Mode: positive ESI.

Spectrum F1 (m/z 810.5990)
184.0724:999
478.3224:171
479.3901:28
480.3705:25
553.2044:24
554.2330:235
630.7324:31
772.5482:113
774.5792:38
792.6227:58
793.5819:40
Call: Level 3: PC 38:4 | C46H84NO8P | [M+H]+. It comes off at 1209 s.

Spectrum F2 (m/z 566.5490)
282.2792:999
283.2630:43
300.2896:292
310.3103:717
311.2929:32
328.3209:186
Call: C36H72NO3+; most likely C36H71NO3 as [M+H]+. No structure assigned. Class: Fatty Acyls. It comes off at 1404 s.
Ranked candidates for C36H71NO3 [M+H]+: N-hexadecanoyl-N-(2-hydroxyethyl)octadecanamide, CCCCCCCCCCCCCCCCCC(=O)N(CCO)C(=O)CCCCCCCCCCCCCCC (6%); CCCCCCCCCCCCCCCCCC(=O)NCCOC(=O)CCCCCCCCCCCCCCC (in silico) (3%); CCCCCCCCCCCCCCCCCC(=O)OCCNC(=O)CCCCCCCCCCCCCCC (in silico) (3%); something else (88%)

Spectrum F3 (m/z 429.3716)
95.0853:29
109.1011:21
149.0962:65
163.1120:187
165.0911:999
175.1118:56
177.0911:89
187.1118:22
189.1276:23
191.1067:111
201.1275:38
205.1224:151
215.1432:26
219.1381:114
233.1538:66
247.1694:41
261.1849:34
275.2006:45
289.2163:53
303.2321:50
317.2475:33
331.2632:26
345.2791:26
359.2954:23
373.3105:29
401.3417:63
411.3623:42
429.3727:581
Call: Composition C29H49O2+; not identified further. Class: Prenol lipids. It comes off at 952 s.
Ranked candidates for C29H48O2 [M+H]+: Cc1c(C)c2c(c(C)c1O)C=CC(C)(CCCC(C)CCCC(C)CCCC(C)C)O2 (27%); C=C(C)C(CCC(C)CCCC(C)C)CCC1(C)CCc2c(C)c(O)c(C)c(C)c2O1 (4%); something else (69%)

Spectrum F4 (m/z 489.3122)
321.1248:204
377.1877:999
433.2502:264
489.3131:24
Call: C29H46O4P+; most likely C29H45O4P as [M+H]+. No structure assigned. It comes off at 763 s.
Ranked candidates for C29H45O4P [M+H]+: bis(2,4-ditert-butylphenyl) methyl phosphate, COP(=O)(Oc1ccc(C(C)(C)C)cc1C(C)(C)C)Oc1ccc(C(C)(C)C)cc1C(C)(C)C (37%); something else (63%)

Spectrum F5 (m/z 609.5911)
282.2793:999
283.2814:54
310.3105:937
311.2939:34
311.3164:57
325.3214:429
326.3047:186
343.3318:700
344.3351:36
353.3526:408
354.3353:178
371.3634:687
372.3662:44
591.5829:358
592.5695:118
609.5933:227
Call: C38H77N2O3+; most likely C38H76N2O3 as [M+H]+. No structure assigned. Class: Fatty Acyls. It comes off at 1333 s.

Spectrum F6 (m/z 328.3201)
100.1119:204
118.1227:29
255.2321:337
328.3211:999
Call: C20H42NO2+; most likely C20H41NO2 as [M+H]+. No structure assigned. Class: Fatty Acyls. It comes off at 659 s.
Ranked candidates for C20H41NO2 [M+H]+: 2-(diethylamino)ethyl tetradecanoate, CCCCCCCCCCCCCC(=O)OCCN(CC)CC (48%); something else (52%)

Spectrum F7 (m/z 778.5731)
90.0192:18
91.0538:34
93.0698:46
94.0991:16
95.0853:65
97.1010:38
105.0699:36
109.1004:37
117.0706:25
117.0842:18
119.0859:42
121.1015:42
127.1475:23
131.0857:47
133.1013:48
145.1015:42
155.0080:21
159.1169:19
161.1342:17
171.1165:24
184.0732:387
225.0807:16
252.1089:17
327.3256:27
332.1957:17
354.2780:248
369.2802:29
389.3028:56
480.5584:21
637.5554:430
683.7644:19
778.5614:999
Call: Composition C45H81NO7P+; not identified further. Class: Glycerophospholipids. It comes off at 1302 s.

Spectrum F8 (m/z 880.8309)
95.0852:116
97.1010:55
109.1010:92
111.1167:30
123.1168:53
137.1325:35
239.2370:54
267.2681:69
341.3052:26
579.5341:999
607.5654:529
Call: triacylglycerol; TG 52:0; C55H106O6; [M+NH4]+. It comes off at 1752 s.

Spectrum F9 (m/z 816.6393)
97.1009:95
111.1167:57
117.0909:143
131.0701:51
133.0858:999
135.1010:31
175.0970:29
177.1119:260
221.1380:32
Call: C42H90NO13+; most likely C42H86O13 as [M+NH4]+. No structure assigned. Class: Organooxygen compounds. It comes off at 700 s.
Ranked candidates for C42H86O13 [M+NH4]+: CCCCCCCCCCCCCCCCCCOCCOCCOCCOCCOCCOCCOCCOCCOCCOCCOCCOCCO (49%); something else (51%)

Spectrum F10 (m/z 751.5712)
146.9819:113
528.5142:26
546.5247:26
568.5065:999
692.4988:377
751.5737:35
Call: [M+Na]+ of SM 36:2;O2, C41H81N2O6P. It comes off at 1114 s.

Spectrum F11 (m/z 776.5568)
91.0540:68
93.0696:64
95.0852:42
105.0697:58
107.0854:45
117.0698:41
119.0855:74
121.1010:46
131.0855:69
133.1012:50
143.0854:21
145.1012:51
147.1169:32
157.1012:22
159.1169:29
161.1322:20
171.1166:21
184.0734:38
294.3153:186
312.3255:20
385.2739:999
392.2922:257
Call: Composition C45H79NO7P+; not identified further. Class: Glycerophospholipids. It comes off at 1285 s.

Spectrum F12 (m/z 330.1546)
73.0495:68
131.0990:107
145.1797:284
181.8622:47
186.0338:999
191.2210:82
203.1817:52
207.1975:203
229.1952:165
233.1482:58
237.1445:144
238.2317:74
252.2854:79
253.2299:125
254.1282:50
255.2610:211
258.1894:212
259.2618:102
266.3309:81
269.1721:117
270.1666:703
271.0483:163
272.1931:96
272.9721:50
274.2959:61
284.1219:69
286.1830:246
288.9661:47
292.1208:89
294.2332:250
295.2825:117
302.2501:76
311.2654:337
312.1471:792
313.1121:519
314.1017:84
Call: No annotation. It comes off at 212 s.

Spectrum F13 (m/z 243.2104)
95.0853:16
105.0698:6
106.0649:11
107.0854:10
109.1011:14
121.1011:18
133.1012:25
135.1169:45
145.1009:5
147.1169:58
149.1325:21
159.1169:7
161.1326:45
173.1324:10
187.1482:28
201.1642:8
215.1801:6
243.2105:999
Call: Composition C18H27+; not identified further. It comes off at 1704 s.

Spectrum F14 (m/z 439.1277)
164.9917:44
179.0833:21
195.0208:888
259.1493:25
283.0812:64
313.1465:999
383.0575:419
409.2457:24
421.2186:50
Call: Not annotated. It comes off at 238 s.

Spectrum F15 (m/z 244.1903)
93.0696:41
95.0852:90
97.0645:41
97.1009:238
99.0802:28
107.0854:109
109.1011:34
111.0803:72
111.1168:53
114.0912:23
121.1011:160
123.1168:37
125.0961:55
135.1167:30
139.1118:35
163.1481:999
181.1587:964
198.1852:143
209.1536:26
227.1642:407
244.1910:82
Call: Composition C13H26NO3+; not identified further. Another ion of the same compound would help confirm this. It comes off at 619 s.

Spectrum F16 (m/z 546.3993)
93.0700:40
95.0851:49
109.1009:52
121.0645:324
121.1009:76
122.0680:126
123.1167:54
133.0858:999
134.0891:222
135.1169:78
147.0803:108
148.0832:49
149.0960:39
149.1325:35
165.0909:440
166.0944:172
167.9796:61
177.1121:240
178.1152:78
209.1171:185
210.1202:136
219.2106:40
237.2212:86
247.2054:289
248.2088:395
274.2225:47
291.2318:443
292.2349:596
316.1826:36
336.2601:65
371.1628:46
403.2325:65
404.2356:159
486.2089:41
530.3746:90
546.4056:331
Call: C29H56NO8+; most likely C29H52O8 as [M+NH4]+. No structure assigned. It comes off at 401 s.
Ranked candidates for C29H52O8 [M+NH4]+: CCCCCCCCCc1ccc(OCCOCCOCCOCCOCCOCCOCCO)cc1 (35%); CCCCCCC(C)(C)c1ccc(OCCOCCOCCOCCOCCOCCOCCO)cc1 (15%); something else (50%)

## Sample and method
Organism or sample type: Homo sapiens
MS platform: LTQ Velos ETD
Material: cerebrospinal fluid
Method: lipidomics LC-MS/MS positive mode
Clinical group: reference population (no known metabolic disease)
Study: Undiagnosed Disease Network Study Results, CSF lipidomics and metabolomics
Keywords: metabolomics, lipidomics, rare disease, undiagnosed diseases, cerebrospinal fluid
